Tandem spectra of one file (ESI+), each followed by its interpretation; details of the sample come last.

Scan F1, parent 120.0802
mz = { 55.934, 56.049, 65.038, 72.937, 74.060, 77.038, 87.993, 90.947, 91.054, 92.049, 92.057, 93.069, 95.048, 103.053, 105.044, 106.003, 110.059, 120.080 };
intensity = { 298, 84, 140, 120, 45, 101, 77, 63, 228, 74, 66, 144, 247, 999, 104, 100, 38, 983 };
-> Composition C8H10N+; not identified further. Retention 7.8 min.
Fragment ions: 56.049 = C3H6N+ loss of C5H4 | 65.038 = C5H5+ loss of C3H5N | 77.038 = C6H5+ loss of C2H5N | 91.054 = C7H7+ loss of CH3N | 92.049 = C6H6N+ loss of C2H4 | 93.069 = C7H9+ loss of HCN | 103.053 = C8H7+ loss of NH3 | 120.080 = C8H10N+ precursor

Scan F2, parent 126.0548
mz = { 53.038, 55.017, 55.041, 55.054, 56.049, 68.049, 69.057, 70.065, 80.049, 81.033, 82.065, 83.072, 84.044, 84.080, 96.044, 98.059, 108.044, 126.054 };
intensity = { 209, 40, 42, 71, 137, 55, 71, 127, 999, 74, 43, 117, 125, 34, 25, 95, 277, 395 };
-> Composition C6H8NO2+; not identified further. Possibly formed in the source. Retention 7.8 min.
Fragment ions: 53.038 = C4H5+ loss of C2H3NO2 | 55.017 = C3H3O+ loss of C3H5NO | 55.054 = C4H7+ loss of C2HNO2 | 56.049 = C3H6N+ loss of C3H2O2 | 68.049 = C4H6N+ loss of C2H2O2 | 70.065 = C4H8N+ loss of C2O2 | 80.049 = C5H6N+ loss of CH2O2 | 81.033 = C5H5O+ loss of CH3NO | 82.065 = C5H8N+ loss of CO2 | 84.044 = C4H6NO+ loss of C2H2O | 98.059 = C5H8NO+ loss of CO | 108.044 = C6H6NO+ loss of H2O | 126.054 = C6H8NO2+ precursor

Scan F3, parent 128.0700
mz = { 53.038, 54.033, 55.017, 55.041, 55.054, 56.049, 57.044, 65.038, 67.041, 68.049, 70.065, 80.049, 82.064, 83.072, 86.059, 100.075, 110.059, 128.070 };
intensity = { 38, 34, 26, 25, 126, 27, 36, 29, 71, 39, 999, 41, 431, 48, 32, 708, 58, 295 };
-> Composition C6H10NO2+; not identified further. Retention 7.9 min.
Fragment ions: 55.054 = C4H7+ loss of C2H3NO2 | 70.065 = C4H8N+ loss of C2H2O2 | 80.049 = C5H6N+ loss of CH4O2 | 82.064 = C5H8N+ loss of CH2O2 | 100.075 = C5H10NO+ loss of CO | 110.059 = C6H8NO+ loss of H2O | 128.070 = C6H10NO2+ precursor

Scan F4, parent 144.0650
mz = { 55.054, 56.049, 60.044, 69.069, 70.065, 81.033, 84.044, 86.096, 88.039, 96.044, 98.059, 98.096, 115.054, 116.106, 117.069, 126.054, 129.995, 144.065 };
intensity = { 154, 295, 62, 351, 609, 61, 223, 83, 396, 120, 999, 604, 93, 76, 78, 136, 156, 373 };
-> Composition C6H10NO3+; not identified further. Possibly formed in the source. Retention 7.9 min.
Fragment ions: 55.054 = C4H7+ loss of C2H3NO3 | 56.049 = C3H6N+ loss of C3H4O3 | 60.044 = C2H6NO+ loss of C4H4O2 | 69.069 = C5H9+ loss of CHNO3 | 70.065 = C4H8N+ loss of C2H2O3 | 81.033 = C5H5O+ loss of CH5NO2 | 84.044 = C4H6NO+ loss of C2H4O2 | 88.039 = C3H6NO2+ loss of C3H4O | 96.044 = C5H6NO+ loss of CH4O2 | 98.059 = C5H8NO+ loss of CH2O2 | 126.054 = C6H8NO2+ loss of H2O | 144.065 = C6H10NO3+ precursor

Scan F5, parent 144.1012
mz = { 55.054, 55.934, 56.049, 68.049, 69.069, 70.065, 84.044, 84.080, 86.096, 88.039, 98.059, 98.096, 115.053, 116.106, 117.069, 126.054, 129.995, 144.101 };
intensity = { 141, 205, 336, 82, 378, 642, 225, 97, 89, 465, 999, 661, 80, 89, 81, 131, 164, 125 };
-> Composition C7H14NO2+; not identified further. Retention 7.9 min.
Fragment ions: 55.054 = C4H7+ loss of C3H7NO2 | 56.049 = C3H6N+ loss of C4H8O2 | 68.049 = C4H6N+ loss of C3H8O2 | 69.069 = C5H9+ loss of C2H5NO2 | 70.065 = C4H8N+ loss of C3H6O2 | 84.044 = C4H6NO+ loss of C3H8O | 84.080 = C5H10N+ loss of C2H4O2 | 86.096 = C5H12N+ loss of C2H2O2 | 88.039 = C3H6NO2+ loss of C4H8 | 98.059 = C5H8NO+ loss of C2H6O | 98.096 = C6H12N+ loss of CH2O2 | 116.106 = C6H14NO+ loss of CO | 144.101 = C7H14NO2+ precursor

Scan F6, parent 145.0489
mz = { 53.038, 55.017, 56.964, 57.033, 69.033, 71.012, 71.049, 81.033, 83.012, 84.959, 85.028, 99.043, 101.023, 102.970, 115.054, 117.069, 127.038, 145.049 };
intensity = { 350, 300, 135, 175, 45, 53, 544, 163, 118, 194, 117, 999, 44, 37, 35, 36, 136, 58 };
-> Composition C6H9O4+; not identified further. Retention 8.0 min.
Fragment ions: 53.038 = C4H5+ loss of C2H4O4 | 55.017 = C3H3O+ loss of C3H6O3 | 57.033 = C3H5O+ loss of C3H4O3 | 69.033 = C4H5O+ loss of C2H4O3 | 71.012 = C3H3O2+ loss of C3H6O2 | 71.049 = C4H7O+ loss of C2H2O3 | 81.033 = C5H5O+ loss of CH2O2 + H2O | 83.012 = C4H3O2+ loss of C2H6O2 | 85.028 = C4H5O2+ loss of C2H4O2 | 99.043 = C5H7O2+ loss of CH2O2 | 101.023 = C4H5O3+ loss of C2H4O | 127.038 = C6H7O3+ loss of H2O | 145.049 = C6H9O4+ precursor

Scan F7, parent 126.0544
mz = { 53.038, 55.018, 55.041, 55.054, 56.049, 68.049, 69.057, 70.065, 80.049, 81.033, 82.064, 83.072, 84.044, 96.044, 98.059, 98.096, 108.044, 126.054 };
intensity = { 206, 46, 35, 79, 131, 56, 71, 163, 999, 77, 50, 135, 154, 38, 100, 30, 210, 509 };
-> C6H8NO2+; most likely C6H7NO2 as [M+H]+. No structure assigned. Retention 8.0 min.
Fragment ions: 53.038 = C4H5+ loss of C2H3NO2 | 55.018 = C3H3O+ loss of C3H5NO | 55.054 = C4H7+ loss of C2HNO2 | 56.049 = C3H6N+ loss of C3H2O2 | 68.049 = C4H6N+ loss of C2H2O2 | 70.065 = C4H8N+ loss of C2O2 | 80.049 = C5H6N+ loss of CH2O2 | 81.033 = C5H5O+ loss of CH3NO | 82.064 = C5H8N+ loss of CO2 | 84.044 = C4H6NO+ loss of C2H2O | 98.059 = C5H8NO+ loss of CO | 108.044 = C6H6NO+ loss of H2O | 126.054 = C6H8NO2+ precursor
Ranked candidates for C6H7NO2 [M+H]+: 0.11 4-Aminocatechol, Nc1ccc(O)c(O)c1 | 0.04 4-iminocyclohexa-1,5-diene-1,3-diol, N=C1C=CC(O)=CC1O | 0.03 3-aminobenzene-1,2-diol, Nc1cccc(O)c1O | 0.82 not listed

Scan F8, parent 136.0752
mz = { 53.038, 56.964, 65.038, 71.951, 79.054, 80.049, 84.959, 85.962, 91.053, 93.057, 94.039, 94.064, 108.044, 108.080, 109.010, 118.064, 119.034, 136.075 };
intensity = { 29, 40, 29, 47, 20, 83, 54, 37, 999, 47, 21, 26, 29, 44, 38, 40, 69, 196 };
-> Composition C8H10NO+; not identified further. Likely class: Phenols. Retention 8.0 min.
Fragment ions: 80.049 = C5H6N+ loss of C3H4O | 91.053 = C7H7+ loss of CH3NO | 108.080 = C7H10N+ loss of CO | 118.064 = C8H8N+ loss of H2O | 136.075 = C8H10NO+ precursor

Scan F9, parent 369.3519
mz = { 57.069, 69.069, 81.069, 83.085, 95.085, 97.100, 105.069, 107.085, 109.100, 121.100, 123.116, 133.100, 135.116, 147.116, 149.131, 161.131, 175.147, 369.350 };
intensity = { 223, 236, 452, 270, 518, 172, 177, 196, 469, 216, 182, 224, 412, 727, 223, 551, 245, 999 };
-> Composition C27H45+; not identified further. Likely class: Steroids and steroid derivatives. Retention 7.8 min.
Fragment ions: 57.069 = C4H9+ | 69.069 = C5H9+ | 81.069 = C6H9+ | 83.085 = C6H11+ | 95.085 = C7H11+ | 97.100 = C7H13+ | 105.069 = C8H9+ | 107.085 = C8H11+ | 109.100 = C8H13+ | 121.100 = C9H13+ | 123.116 = C9H15+ | 133.100 = C10H13+ | 135.116 = C10H15+ | 147.116 = C11H15+ | 149.131 = C11H17+ | 161.131 = C12H17+ | 175.147 = C13H19+ loss of C14H26 | 369.350 = C27H45+ precursor

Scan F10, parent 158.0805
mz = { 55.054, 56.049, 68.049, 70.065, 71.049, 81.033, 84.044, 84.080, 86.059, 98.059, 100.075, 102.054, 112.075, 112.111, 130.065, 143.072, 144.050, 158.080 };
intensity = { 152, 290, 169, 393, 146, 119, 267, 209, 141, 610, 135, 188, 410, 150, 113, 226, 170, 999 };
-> Composition C7H12NO3+; not identified further. Retention 7.9 min.
Fragment ions: 55.054 = C4H7+ loss of C3H5NO3 | 56.049 = C3H6N+ loss of C4H6O3 | 68.049 = C4H6N+ loss of C3H6O3 | 70.065 = C4H8N+ loss of C3H4O3 | 71.049 = C4H7O+ loss of C3H5NO2 | 81.033 = C5H5O+ loss of C2H7NO2 | 84.044 = C4H6NO+ loss of C3H6O2 | 84.080 = C5H10N+ loss of C2H2O3 | 86.059 = C4H8NO+ loss of C3H4O2 | 98.059 = C5H8NO+ loss of C2H4O2 | 100.075 = C5H10NO+ loss of C2H2O2 | 102.054 = C4H8NO2+ loss of C3H4O | 112.075 = C6H10NO+ loss of CH2O2 | 158.080 = C7H12NO3+ precursor

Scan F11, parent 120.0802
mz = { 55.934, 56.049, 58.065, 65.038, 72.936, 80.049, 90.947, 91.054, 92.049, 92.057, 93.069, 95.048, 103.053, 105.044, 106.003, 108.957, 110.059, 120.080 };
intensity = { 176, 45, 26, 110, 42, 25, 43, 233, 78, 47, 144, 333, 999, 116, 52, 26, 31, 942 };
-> Composition C8H10N+; not identified further. Retention 8.0 min.
Fragment ions: 56.049 = C3H6N+ loss of C5H4 | 65.038 = C5H5+ loss of C3H5N | 91.054 = C7H7+ loss of CH3N | 92.049 = C6H6N+ loss of C2H4 | 93.069 = C7H9+ loss of HCN | 103.053 = C8H7+ loss of NH3 | 120.080 = C8H10N+ precursor

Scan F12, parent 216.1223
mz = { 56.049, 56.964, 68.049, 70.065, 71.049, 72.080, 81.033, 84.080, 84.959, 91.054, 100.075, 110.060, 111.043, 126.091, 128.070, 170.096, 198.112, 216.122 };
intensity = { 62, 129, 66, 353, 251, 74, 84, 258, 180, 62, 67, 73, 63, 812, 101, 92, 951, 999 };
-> C10H18NO4+; most likely C10H17NO4 as [M+H]+. No structure assigned. Retention 8.0 min.
Fragment ions: 56.049 = C3H6N+ loss of C7H12O4 | 68.049 = C4H6N+ loss of C6H12O4 | 70.065 = C4H8N+ loss of C6H10O4 | 71.049 = C4H7O+ loss of C6H11NO3 | 72.080 = C4H10N+ loss of C6H8O4 | 81.033 = C5H5O+ loss of C5H13NO3 | 84.080 = C5H10N+ loss of C5H8O4 | 91.054 = C7H7+ loss of C3H11NO4 | 100.075 = C5H10NO+ loss of C5H8O3 | 110.060 = C6H8NO+ loss of C4H10O3 | 111.043 = C6H7O2+ loss of C4H11NO2 | 126.091 = C7H12NO+ loss of C3H6O3 | 128.070 = C6H10NO2+ loss of C4H8O2 | 198.112 = C10H16NO3+ loss of H2O | 216.122 = C10H18NO4+ precursor

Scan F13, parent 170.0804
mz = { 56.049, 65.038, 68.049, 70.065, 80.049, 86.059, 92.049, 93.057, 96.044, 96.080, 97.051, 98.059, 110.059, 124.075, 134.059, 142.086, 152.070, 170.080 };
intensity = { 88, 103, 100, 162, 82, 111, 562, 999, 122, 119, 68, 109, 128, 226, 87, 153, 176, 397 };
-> C8H12NO3+; most likely C8H11NO3 as [M+H]+. No structure assigned. Retention 7.9 min.
Fragment ions: 56.049 = C3H6N+ loss of C5H6O3 | 65.038 = C5H5+ loss of C3H7NO3 | 68.049 = C4H6N+ loss of C4H6O3 | 70.065 = C4H8N+ loss of C4H4O3 | 80.049 = C5H6N+ loss of C3H6O3 | 86.059 = C4H8NO+ loss of C4H4O2 | 92.049 = C6H6N+ loss of C2H6O3 | 93.057 = C6H7N+• | 96.044 = C5H6NO+ loss of C3H6O2 | 96.080 = C6H10N+ loss of C2H2O3 | 98.059 = C5H8NO+ loss of C3H4O2 | 110.059 = C6H8NO+ loss of C2H4O2 | 124.075 = C7H10NO+ loss of CH2O2 | 134.059 = C8H8NO+ loss of 2 H2O | 142.086 = C7H12NO2+ loss of CO | 152.070 = C8H10NO2+ loss of H2O | 170.080 = C8H12NO3+ precursor
Ranked candidates for C8H11NO3 [M+H]+: 0.12 pyridoxine, Cc1ncc(CO)c(CO)c1O | 0.06 2-hydroxy-1-[1-(2-hydroxyethyl)pyrrol-2-yl]ethanone, O=C(CO)c1cccn1CCO | 0.04 7-(hydroxymethyl)-2,3-dihydro-1H-pyrrolizine-1,2-diol, OCc1ccn2c1C(O)C(O)C2 | 0.78 not listed

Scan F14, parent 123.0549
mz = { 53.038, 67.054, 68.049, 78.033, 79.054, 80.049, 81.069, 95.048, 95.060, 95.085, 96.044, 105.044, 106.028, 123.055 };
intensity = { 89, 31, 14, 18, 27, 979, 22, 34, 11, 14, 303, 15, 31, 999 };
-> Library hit: Nicotinamide; C6H6N2O; [M+H]+; NC(=O)c1cccnc1. Belongs to Organoheterocyclic compounds / Pyridines and derivatives. Retention 7.8 min.
Fragment ions: 53.038 = C4H5+ loss of C2H2N2O | 68.049 = C4H6N+ loss of C2HNO | 78.033 = C5H4N+ loss of CH3NO | 80.049 = C5H6N+ loss of HNCO | 96.044 = C5H6NO+ loss of HCN | 105.044 = C6H5N2+ loss of H2O | 106.028 = C6H4NO+ loss of NH3 | 123.055 = C6H7N2O+ precursor

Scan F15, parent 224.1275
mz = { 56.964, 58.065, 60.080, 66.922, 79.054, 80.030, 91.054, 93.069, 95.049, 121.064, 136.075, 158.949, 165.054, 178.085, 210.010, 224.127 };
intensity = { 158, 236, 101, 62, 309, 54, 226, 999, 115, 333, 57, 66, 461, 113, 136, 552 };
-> Composition C12H18NO3+; not identified further. Retention 7.9 min.
Fragment ions: 58.065 = C3H8N+ loss of C9H10O3 | 60.080 = C3H10N+ loss of C9H8O3 | 79.054 = C6H7+ loss of C6H11NO3 | 91.054 = C7H7+ loss of C5H11NO3 | 93.069 = C7H9+ loss of C5H9NO3 | 95.049 = C6H7O+ loss of C6H11NO2 | 121.064 = C8H9O+ loss of C4H9NO2 | 136.075 = C8H10NO+ loss of C4H8O2 | 165.054 = C9H9O3+ loss of C3H9N | 178.085 = C10H12NO2+ loss of C2H6O | 224.127 = C12H18NO3+ precursor
Ranked candidates for C12H18NO3 [M]+: 0.10 tyrosine betaine, C[N+](C)(C)C(Cc1ccc(O)cc1)C(=O)O | 0.05 C[N+](C)(C)CC(OC(=O)O)c1ccccc1 (in silico) | 0.85 not listed

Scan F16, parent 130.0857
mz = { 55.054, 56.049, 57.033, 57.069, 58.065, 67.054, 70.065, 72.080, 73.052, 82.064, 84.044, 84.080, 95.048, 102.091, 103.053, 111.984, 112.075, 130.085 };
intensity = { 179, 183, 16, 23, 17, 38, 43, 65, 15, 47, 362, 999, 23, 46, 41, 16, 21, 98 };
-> Composition C6H12NO2+; not identified further. Retention 7.9 min.
Fragment ions: 55.054 = C4H7+ loss of C2H5NO2 | 56.049 = C3H6N+ loss of C3H6O2 | 70.065 = C4H8N+ loss of C2H4O2 | 72.080 = C4H10N+ loss of C2H2O2 | 82.064 = C5H8N+ loss of CH4O2 | 84.044 = C4H6NO+ loss of C2H6O | 84.080 = C5H10N+ loss of CH2O2 | 102.091 = C5H12NO+ loss of CO | 130.085 = C6H12NO2+ precursor

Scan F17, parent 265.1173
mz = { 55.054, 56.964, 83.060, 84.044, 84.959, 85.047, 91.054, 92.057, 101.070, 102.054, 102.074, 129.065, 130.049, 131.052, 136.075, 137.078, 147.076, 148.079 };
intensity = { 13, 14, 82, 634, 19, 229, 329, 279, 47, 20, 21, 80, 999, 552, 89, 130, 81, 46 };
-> C13H16N2O4, seen as [M+H]+; assigned to Phenylacetylglutamine, NC(=O)CCC(NC(=O)Cc1ccccc1)C(=O)O. Likely class: Carboxylic acids and derivatives. Retention 7.9 min.
Fragment ions: 83.060 = C4H7N2+ loss of C9H10O4 | 84.044 = C4H6NO+ loss of C9H11NO3 | 91.054 = C7H7+ benzyl/tropylium | 101.070 = C4H9N2O+ loss of C9H8O3 | 129.065 = C5H9N2O2+ loss of C8H8O2 | 130.049 = C5H8NO3+ (piece *C(CCC(N)=O)C(=O)O) | 136.075 = C8H10NO+ (piece *NC(=O)Cc1ccccc1) | 147.076 = C5H11N2O3+ (piece *NC(CCC(N)=O)C(=O)O)
Ranked candidates for C13H16N2O4 [M+H]+: 0.91 Phenylacetylglutamine, NC(=O)CCC(NC(=O)Cc1ccccc1)C(=O)O | 0.09 not listed

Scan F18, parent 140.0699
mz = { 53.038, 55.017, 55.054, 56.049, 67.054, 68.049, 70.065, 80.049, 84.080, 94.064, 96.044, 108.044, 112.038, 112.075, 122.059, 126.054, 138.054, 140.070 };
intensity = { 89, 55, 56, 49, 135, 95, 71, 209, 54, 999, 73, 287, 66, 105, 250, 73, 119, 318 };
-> Composition C7H10NO2+; not identified further. Retention 7.9 min.
Fragment ions: 53.038 = C4H5+ loss of C3H5NO2 | 55.017 = C3H3O+ loss of C4H7NO | 55.054 = C4H7+ loss of C3H3NO2 | 56.049 = C3H6N+ loss of C4H4O2 | 67.054 = C5H7+ loss of C2H3NO2 | 68.049 = C4H6N+ loss of C3H4O2 | 70.065 = C4H8N+ loss of C3H2O2 | 80.049 = C5H6N+ loss of C2H4O2 | 84.080 = C5H10N+ loss of C2O2 | 94.064 = C6H8N+ loss of CH2O2 | 96.044 = C5H6NO+ loss of C2H4O | 108.044 = C6H6NO+ loss of CH4O | 112.038 = C5H6NO2+ loss of C2H4 | 112.075 = C6H10NO+ loss of CO | 122.059 = C7H8NO+ loss of H2O | 126.054 = C6H8NO2+ loss of CH2 | 140.070 = C7H10NO2+ precursor

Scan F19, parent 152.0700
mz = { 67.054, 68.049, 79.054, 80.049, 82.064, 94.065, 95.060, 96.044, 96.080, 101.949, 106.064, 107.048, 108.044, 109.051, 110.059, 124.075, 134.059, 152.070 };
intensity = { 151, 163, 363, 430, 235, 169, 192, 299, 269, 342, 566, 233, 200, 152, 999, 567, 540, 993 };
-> Composition C8H10NO2+; not identified further. Retention 7.8 min.
Fragment ions: 67.054 = C5H7+ loss of C3H3NO2 | 68.049 = C4H6N+ loss of C4H4O2 | 79.054 = C6H7+ loss of C2H3NO2 | 80.049 = C5H6N+ loss of C3H4O2 | 82.064 = C5H8N+ loss of C3H2O2 | 94.065 = C6H8N+ loss of C2H2O2 | 96.044 = C5H6NO+ loss of C3H4O | 96.080 = C6H10N+ loss of C2O2 | 106.064 = C7H8N+ loss of CH2O2 | 107.048 = C7H7O+ loss of CH3NO | 108.044 = C6H6NO+ loss of C2H4O | 109.051 = C6H7NO+• | 110.059 = C6H8NO+ loss of C2H2O | 124.075 = C7H10NO+ loss of CO | 134.059 = C8H8NO+ loss of H2O | 152.070 = C8H10NO2+ precursor
Ranked candidates for C8H11NO3 [M+H-H2O]+: 0.06 1-(2-hydroxyethyl)-5-(hydroxymethyl)pyrrole-2-carbaldehyde, O=Cc1ccc(CO)n1CCO | 0.04 pyridoxine, Cc1ncc(CO)c(CO)c1O | 0.90 not listed

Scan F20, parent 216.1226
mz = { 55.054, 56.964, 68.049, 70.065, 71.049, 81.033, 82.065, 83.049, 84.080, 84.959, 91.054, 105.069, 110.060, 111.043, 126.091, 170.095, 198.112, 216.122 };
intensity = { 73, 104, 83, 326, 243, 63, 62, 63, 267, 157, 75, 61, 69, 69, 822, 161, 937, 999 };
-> C10H18NO4+; most likely C10H17NO4 as [M+H]+. No structure assigned. Retention 7.8 min.
Fragment ions: 55.054 = C4H7+ loss of C6H11NO4 | 68.049 = C4H6N+ loss of C6H12O4 | 70.065 = C4H8N+ loss of C6H10O4 | 71.049 = C4H7O+ loss of C6H11NO3 | 81.033 = C5H5O+ loss of C5H13NO3 | 82.065 = C5H8N+ loss of C5H10O4 | 83.049 = C5H7O+ loss of C5H11NO3 | 84.080 = C5H10N+ loss of C5H8O4 | 91.054 = C7H7+ loss of C3H11NO4 | 105.069 = C8H9+ loss of C2H9NO4 | 110.060 = C6H8NO+ loss of C4H10O3 | 111.043 = C6H7O2+ loss of C4H11NO2 | 126.091 = C7H12NO+ loss of C3H6O3 | 198.112 = C10H16NO3+ loss of H2O | 216.122 = C10H18NO4+ precursor

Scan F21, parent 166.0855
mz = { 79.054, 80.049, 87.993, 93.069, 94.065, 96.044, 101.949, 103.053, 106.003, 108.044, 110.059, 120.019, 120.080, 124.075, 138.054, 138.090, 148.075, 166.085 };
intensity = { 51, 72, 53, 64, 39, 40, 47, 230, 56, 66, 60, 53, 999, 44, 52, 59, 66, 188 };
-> Composition C9H12NO2+; not identified further. Retention 7.9 min.
Fragment ions: 79.054 = C6H7+ loss of C3H5NO2 | 80.049 = C5H6N+ loss of C4H6O2 | 93.069 = C7H9+ loss of C2H3NO2 | 96.044 = C5H6NO+ loss of C4H6O | 103.053 = C8H7+ loss of CH5NO2 | 108.044 = C6H6NO+ loss of C3H6O | 110.059 = C6H8NO+ loss of C3H4O | 120.080 = C8H10N+ loss of CH2O2 | 124.075 = C7H10NO+ loss of C2H2O | 138.054 = C7H8NO2+ loss of C2H4 | 138.090 = C8H12NO+ loss of CO | 148.075 = C9H10NO+ loss of H2O | 166.085 = C9H12NO2+ precursor

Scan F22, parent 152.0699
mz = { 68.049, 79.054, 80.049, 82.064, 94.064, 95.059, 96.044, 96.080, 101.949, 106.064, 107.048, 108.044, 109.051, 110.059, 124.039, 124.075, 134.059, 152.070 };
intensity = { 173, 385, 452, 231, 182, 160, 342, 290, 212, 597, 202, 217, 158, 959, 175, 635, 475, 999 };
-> Composition C8H10NO2+; not identified further. Retention 8.0 min.
Fragment ions: 68.049 = C4H6N+ loss of C4H4O2 | 79.054 = C6H7+ loss of C2H3NO2 | 80.049 = C5H6N+ loss of C3H4O2 | 82.064 = C5H8N+ loss of C3H2O2 | 94.064 = C6H8N+ loss of C2H2O2 | 96.044 = C5H6NO+ loss of C3H4O | 96.080 = C6H10N+ loss of C2O2 | 106.064 = C7H8N+ loss of CH2O2 | 107.048 = C7H7O+ loss of CH3NO | 108.044 = C6H6NO+ loss of C2H4O | 109.051 = C6H7NO+• | 110.059 = C6H8NO+ loss of C2H2O | 124.039 = C6H6NO2+ loss of C2H4 | 124.075 = C7H10NO+ loss of CO | 134.059 = C8H8NO+ loss of H2O | 152.070 = C8H10NO2+ precursor

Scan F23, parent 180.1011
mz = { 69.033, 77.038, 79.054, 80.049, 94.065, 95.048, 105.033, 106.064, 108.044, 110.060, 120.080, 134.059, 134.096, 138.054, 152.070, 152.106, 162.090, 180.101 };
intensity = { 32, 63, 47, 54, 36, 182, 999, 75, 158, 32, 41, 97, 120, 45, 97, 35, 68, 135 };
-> C10H14NO2+; most likely C10H13NO2 as [M+H]+. No structure assigned. Likely class: Benzene and substituted derivatives. Retention 7.8 min.
Fragment ions: 77.038 = C6H5+ loss of C4H9NO2 | 79.054 = C6H7+ loss of C4H7NO2 | 80.049 = C5H6N+ loss of C5H8O2 | 95.048 = C6H7O+ loss of C4H7NO | 105.033 = C7H5O+ loss of C3H9NO | 106.064 = C7H8N+ loss of C3H6O2 | 108.044 = C6H6NO+ loss of C4H8O | 120.080 = C8H10N+ loss of C2H4O2 | 134.059 = C8H8NO+ loss of C2H6O | 134.096 = C9H12N+ loss of CH2O2 | 138.054 = C7H8NO2+ loss of C3H6 | 152.070 = C8H10NO2+ loss of C2H4 | 162.090 = C10H12NO+ loss of H2O | 180.101 = C10H14NO2+ precursor

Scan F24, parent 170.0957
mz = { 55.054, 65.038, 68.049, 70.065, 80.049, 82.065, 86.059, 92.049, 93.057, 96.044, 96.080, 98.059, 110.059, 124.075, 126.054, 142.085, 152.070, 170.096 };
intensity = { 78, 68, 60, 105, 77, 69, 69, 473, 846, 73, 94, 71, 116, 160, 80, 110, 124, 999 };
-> Composition C12H12N+; not identified further. Likely class: Benzene and substituted derivatives. Retention 7.9 min.
Fragment ions: 55.054 = C4H7+ loss of C8H5N | 65.038 = C5H5+ loss of C7H7N | 68.049 = C4H6N+ loss of C8H6 | 70.065 = C4H8N+ loss of C8H4 | 80.049 = C5H6N+ loss of C7H6 | 82.065 = C5H8N+ loss of C7H4 | 92.049 = C6H6N+ loss of C6H6 | 93.057 = C6H7N+• | 170.096 = C12H12N+ precursor

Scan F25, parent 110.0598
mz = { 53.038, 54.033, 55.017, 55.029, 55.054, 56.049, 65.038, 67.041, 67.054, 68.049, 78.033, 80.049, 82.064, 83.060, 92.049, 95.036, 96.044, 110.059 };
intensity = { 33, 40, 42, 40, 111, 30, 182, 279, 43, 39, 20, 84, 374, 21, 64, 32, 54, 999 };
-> Composition C6H8NO+; not identified further. Retention 7.8 min.
Fragment ions: 53.038 = C4H5+ loss of C2H3NO | 54.033 = C3H4N+ loss of C3H4O | 55.017 = C3H3O+ loss of C3H5N | 55.054 = C4H7+ loss of C2HNO | 56.049 = C3H6N+ loss of C3H2O | 65.038 = C5H5+ loss of CH3NO | 67.054 = C5H7+ loss of HNCO | 68.049 = C4H6N+ loss of C2H2O | 78.033 = C5H4N+ loss of CH4O | 80.049 = C5H6N+ loss of CH2O | 82.064 = C5H8N+ loss of CO | 92.049 = C6H6N+ loss of H2O | 96.044 = C5H6NO+ loss of CH2 | 110.059 = C6H8NO+ precursor

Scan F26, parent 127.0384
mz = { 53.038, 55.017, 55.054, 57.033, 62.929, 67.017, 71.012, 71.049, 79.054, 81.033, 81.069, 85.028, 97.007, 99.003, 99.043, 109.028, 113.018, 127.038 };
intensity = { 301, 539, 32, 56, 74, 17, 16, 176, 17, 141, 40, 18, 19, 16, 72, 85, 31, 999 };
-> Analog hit: 4-Hydroxy-2,5-Dimethylfuran-3(2h)-One | CC1=C(O)C(=O)C(C)O1 | [M+H]+ | delta -2.0157 | -H2. So [M+H]+ of C6H6O3. The scaffold is a hypothesis. Retention 7.9 min.
Fragment ions: 53.038 = C4H5+ loss of C2H2O3 | 55.017 = C3H3O+ loss of C3H4O2 | 55.054 = C4H7+ loss of C2O3 | 57.033 = C3H5O+ loss of C3H2O2 | 71.049 = C4H7O+ loss of C2O2 | 81.033 = C5H5O+ loss of CH2O2 | 85.028 = C4H5O2+ loss of C2H2O | 99.043 = C5H7O2+ loss of CO | 109.028 = C6H5O2+ loss of H2O | 127.038 = C6H7O3+ precursor

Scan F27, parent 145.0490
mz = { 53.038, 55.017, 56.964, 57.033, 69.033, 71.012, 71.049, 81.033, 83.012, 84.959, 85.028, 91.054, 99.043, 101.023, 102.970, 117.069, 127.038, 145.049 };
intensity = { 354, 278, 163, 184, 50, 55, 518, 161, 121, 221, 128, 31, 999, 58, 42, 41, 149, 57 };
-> Composition C6H9O4+; not identified further. Retention 7.8 min.
Fragment ions: 53.038 = C4H5+ loss of C2H4O4 | 55.017 = C3H3O+ loss of C3H6O3 | 57.033 = C3H5O+ loss of C3H4O3 | 69.033 = C4H5O+ loss of C2H4O3 | 71.012 = C3H3O2+ loss of C3H6O2 | 71.049 = C4H7O+ loss of C2H2O3 | 81.033 = C5H5O+ loss of CH2O2 + H2O | 83.012 = C4H3O2+ loss of C2H6O2 | 85.028 = C4H5O2+ loss of C2H4O2 | 99.043 = C5H7O2+ loss of CH2O2 | 101.023 = C4H5O3+ loss of C2H4O | 127.038 = C6H7O3+ loss of H2O | 145.049 = C6H9O4+ precursor

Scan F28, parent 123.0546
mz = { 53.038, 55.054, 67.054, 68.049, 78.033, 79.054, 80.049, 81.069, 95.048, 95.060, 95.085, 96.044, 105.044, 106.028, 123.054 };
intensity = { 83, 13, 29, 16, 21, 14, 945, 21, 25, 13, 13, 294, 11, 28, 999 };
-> Level 2: Nicotinamide | C6H6N2O | [M+H]+ | c1ccc(C(N)=O)cn1. (Pyridines and derivatives). Retention 8.0 min.
Fragment ions: 53.038 = C4H5+ loss of C2H2N2O | 68.049 = C4H6N+ loss of C2HNO | 78.033 = C5H4N+ loss of CH3NO | 80.049 = C5H6N+ loss of HNCO | 96.044 = C5H6NO+ loss of HCN | 105.044 = C6H5N2+ loss of H2O | 106.028 = C6H4NO+ loss of NH3 | 123.054 = C6H7N2O+ precursor

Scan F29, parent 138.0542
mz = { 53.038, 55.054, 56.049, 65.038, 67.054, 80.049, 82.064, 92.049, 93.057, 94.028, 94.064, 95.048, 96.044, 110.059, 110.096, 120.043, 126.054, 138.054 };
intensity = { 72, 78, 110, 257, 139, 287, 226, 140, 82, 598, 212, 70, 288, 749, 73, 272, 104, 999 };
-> Composition C7H8NO2+; not identified further. Retention 7.9 min.
Fragment ions: 53.038 = C4H5+ loss of C3H3NO2 | 55.054 = C4H7+ loss of C3HNO2 | 56.049 = C3H6N+ loss of C4H2O2 | 65.038 = C5H5+ loss of C2H3NO2 | 67.054 = C5H7+ loss of C2HNO2 | 80.049 = C5H6N+ loss of C2H2O2 | 82.064 = C5H8N+ loss of C2O2 | 92.049 = C6H6N+ loss of CH2O2 | 93.057 = C6H7N+• | 94.028 = C5H4NO+ loss of C2H4O | 94.064 = C6H8N+ loss of CO2 | 95.048 = C6H7O+ loss of HNCO | 96.044 = C5H6NO+ loss of C2H2O | 110.059 = C6H8NO+ loss of CO | 120.043 = C7H6NO+ loss of H2O | 138.054 = C7H8NO2+ precursor

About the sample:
Source: Homo sapiens
Acquired on: Orbitrap Fusion Lumos
This injection: group: suite 1 material C; material: plasma (NIST RM 8231 suite); extract: cold ethanol protein precipitation; method: C18 HSS T3, positive mode
Title: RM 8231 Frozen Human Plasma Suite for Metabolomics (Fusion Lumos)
